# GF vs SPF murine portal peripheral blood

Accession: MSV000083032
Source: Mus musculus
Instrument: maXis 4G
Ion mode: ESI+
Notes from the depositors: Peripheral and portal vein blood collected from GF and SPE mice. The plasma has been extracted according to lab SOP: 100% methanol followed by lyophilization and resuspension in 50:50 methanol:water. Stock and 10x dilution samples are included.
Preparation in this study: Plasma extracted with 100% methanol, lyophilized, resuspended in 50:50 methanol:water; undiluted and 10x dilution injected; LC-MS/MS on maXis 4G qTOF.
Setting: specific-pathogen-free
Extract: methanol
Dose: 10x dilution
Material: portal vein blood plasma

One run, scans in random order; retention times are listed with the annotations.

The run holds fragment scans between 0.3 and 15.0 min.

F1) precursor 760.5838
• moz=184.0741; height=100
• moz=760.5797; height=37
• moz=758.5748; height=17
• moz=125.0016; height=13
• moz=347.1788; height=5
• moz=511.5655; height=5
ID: Fragments are those of a phosphatidylcholine. Mass fits PC 34:1, C42H82NO8P, as [M+H]+. Elutes at 8.7 min.
Annotated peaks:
  184.0741 C5H15NO4P+
  347.1788 C20H28O3P+

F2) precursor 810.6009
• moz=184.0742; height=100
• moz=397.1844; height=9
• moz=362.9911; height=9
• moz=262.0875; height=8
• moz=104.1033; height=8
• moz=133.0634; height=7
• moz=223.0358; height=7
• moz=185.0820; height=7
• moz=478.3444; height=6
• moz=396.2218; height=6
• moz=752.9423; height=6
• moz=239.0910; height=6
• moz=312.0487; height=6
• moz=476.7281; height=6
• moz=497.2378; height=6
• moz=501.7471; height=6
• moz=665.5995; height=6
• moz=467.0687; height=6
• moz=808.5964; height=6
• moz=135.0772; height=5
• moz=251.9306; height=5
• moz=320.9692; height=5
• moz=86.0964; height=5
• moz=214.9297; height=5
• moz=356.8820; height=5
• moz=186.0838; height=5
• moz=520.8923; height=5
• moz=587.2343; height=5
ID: phosphatidylcholine; PC 38:4; C46H84NO8P; [M+H]+. Elutes at 8.9 min.
Annotated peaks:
  86.0964 C5H12N+
  184.0742 C5H15NO4P+
  185.0820 C9H13O4+
  262.0875 C17H12NO2+

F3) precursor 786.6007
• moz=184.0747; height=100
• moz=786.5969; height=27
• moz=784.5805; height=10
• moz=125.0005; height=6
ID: [M+H]+ of PC 36:2, C44H84NO8P (rule-based lipid annotation). Elutes at 9.9 min.
Annotated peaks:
  125.0005 C2H6O4P+
  184.0747 C5H15NO4P+
  786.5969 C44H85NO8P+ (precursor)

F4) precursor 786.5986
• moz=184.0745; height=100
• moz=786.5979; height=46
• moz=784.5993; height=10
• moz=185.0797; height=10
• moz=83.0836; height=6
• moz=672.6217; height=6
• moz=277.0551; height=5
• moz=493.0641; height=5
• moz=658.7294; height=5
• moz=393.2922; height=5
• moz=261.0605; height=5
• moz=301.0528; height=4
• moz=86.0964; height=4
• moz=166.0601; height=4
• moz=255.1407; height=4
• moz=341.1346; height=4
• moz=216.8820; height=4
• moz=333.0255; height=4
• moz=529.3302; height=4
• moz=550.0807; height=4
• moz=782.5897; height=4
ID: Ion formula C44H85NO8P+; adduct and structure open. Class: Glycerophospholipids. Confidence 0.97. Elutes at 9.4 min.
Annotated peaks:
  86.0964 C5H12N+
  184.0745 C5H15NO4P+
  255.1407 C17H19O2+
  529.3302 C28H50O7P+
  786.5979 C44H85NO8P+ (precursor)

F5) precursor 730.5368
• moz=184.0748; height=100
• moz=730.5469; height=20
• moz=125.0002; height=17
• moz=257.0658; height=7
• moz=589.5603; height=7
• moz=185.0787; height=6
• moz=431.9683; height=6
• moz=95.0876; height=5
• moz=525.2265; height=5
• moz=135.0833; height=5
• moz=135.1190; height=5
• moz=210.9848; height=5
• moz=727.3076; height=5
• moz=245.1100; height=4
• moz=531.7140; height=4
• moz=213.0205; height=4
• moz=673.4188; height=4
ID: Level 3: PC 32:2 | C40H76NO8P | [M+H]+. Elutes at 9.9 min.
Annotated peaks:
  125.0002 C2H6O4P+
  184.0748 C5H15NO4P+
  589.5603 C39H73O3+
  730.5469 C40H77NO8P+ (precursor)

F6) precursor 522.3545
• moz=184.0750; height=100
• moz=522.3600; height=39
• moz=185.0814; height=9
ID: Ion formula C26H53NO7P+; adduct and structure open. Class: Glycerophospholipids. Confidence 0.97. Elutes at 8.5 min.
Annotated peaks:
  184.0750 C5H15NO4P+
  185.0814 C9H13O4+
  522.3600 C26H53NO7P+ (precursor)

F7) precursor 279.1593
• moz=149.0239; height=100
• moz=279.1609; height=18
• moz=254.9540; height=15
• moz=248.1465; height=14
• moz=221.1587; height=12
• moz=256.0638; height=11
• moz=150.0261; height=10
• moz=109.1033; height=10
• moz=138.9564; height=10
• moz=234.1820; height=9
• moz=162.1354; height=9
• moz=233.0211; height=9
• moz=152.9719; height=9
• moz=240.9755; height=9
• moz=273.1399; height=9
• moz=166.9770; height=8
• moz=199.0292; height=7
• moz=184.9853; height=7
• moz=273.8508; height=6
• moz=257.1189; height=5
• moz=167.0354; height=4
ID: Ion C16H23O4+, likely [M+H]+ of C16H22O4; structure open. Class: Benzene and substituted derivatives. Confidence 0.92. Elutes at 8.9 min.
Annotated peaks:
  149.0239 C8H5O3+
  167.0354 C8H7O4+
  279.1609 C16H23O4+ (precursor)
Chance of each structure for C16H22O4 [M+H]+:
  Octyl hydrogen phthalate, CCCCCCCCOC(=O)c1ccccc1C(=O)O: 0.19
  Dibutyl phthalate, CCCCOC(=O)c1ccccc1C(=O)OCCCC: 0.09
  1-O-butyl 2-O-tert-butyl benzene-1,2-dicarboxylate, CCCCOC(=O)c1ccccc1C(=O)OC(C)(C)C: 0.06
  something else: 0.66

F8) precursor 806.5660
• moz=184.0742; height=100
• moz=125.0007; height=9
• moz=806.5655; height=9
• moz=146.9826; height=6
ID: Ion C46H81NO8P+, likely [M+H]+ of C46H80NO8P; structure open. Class: Glycerophospholipids. Confidence 0.93. Elutes at 10.6 min.
Annotated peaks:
  125.0007 C2H6O4P+
  184.0742 C5H15NO4P+
  806.5655 C46H81NO8P+ (precursor)

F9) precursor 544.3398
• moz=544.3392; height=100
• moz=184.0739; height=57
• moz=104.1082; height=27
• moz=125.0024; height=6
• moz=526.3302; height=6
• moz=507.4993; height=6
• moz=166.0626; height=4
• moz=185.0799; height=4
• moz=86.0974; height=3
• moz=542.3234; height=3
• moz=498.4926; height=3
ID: LPC 20:4, C28H50NO7P, [M+H]+; lysophosphatidylcholine by its class-specific fragments. Elutes at 8.2 min.
Annotated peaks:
  86.0974 C5H12N+
  104.1082 C5H14NO+
  184.0739 C5H15NO4P+
  526.3302 C28H49NO6P+
  544.3392 C28H51NO7P+ (precursor)

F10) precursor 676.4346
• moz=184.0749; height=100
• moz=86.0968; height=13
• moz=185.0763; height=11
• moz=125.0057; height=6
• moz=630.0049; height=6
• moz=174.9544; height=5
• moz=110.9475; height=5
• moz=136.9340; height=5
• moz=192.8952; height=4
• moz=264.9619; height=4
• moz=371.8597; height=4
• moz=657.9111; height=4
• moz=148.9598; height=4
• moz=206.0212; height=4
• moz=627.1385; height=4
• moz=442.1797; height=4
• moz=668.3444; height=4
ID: Lipid: PC O-30:8 (C38H62NO7P, [M+H]+). Elutes at 9.8 min.
Annotated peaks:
  86.0968 C5H12N+
  184.0749 C5H15NO4P+
  206.0212 C6H9NO5P+

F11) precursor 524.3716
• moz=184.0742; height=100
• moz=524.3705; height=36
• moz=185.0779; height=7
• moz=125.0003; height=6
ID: Ion formula C26H55NO7P+; adduct and structure open. Class: Glycerophospholipids. Confidence 1.00. Elutes at 9.0 min.
Annotated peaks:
  125.0003 C2H6O4P+
  184.0742 C5H15NO4P+
  524.3705 C26H55NO7P+ (precursor)

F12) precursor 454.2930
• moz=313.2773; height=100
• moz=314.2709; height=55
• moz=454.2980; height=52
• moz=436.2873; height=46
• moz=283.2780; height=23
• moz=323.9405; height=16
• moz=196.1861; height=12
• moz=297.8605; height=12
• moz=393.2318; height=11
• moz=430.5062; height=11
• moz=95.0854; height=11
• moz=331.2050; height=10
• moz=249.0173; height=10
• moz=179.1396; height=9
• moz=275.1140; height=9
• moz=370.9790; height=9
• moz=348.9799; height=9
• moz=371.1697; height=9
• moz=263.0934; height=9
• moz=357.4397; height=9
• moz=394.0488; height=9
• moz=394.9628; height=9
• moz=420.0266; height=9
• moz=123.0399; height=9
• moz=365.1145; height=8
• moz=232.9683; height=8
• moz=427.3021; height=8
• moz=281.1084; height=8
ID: Lipid: LPE 16:0 (C21H44NO7P, [M+H]+). Elutes at 8.3 min.
Annotated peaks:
  95.0854 C7H11+
  314.2709 C18H36NO3+
  454.2980 C21H45NO7P+ (precursor)

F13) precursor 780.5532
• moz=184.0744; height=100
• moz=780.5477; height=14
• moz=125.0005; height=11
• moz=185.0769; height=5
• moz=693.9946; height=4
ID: Ion C44H79NO8P+, likely [M+H]+ of C44H78NO8P; structure open. Class: Glycerophospholipids. Confidence 0.98. Elutes at 10.5 min.
Annotated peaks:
  125.0005 C2H6O4P+
  184.0744 C5H15NO4P+

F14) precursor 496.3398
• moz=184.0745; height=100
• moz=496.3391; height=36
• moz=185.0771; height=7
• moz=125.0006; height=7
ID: Ion formula C24H51NO7P+; adduct and structure open. Class: Glycerophospholipids. Confidence 0.99. Elutes at 8.2 min.
Annotated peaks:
  125.0006 C2H6O4P+
  184.0745 C5H15NO4P+
  496.3391 C24H51NO7P+ (precursor)

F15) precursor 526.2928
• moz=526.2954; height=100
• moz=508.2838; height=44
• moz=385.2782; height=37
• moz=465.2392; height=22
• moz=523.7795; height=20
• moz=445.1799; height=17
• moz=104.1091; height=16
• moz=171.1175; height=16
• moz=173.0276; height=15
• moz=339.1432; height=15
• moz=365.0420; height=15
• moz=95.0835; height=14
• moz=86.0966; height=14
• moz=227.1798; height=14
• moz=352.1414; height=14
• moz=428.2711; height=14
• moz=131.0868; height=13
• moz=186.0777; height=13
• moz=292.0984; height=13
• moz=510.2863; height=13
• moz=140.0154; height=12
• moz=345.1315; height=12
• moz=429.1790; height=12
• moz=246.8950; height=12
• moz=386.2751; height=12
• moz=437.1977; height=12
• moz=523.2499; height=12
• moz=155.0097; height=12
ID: LPE 22:6, C27H44NO7P, [M+H]+; lysophosphatidylethanolamine by its class-specific fragments. Elutes at 8.1 min.
Annotated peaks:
  131.0868 C10H11+
  171.1175 C13H15+
  186.0777 C8H12NO4+
  227.1798 C17H23+
  437.1977 C22H32NO6P+•
  508.2838 C27H43NO6P+
  526.2954 C27H45NO7P+ (precursor)

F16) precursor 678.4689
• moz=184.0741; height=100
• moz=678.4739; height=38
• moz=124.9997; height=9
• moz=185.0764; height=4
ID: Ion formula C35H69NO9P+; adduct and structure open. Class: Glycerophospholipids. Confidence 0.98. Elutes at 10.5 min.
Annotated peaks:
  124.9997 C2H6O4P+
  184.0741 C5H15NO4P+
  678.4739 C35H69NO9P+ (precursor)
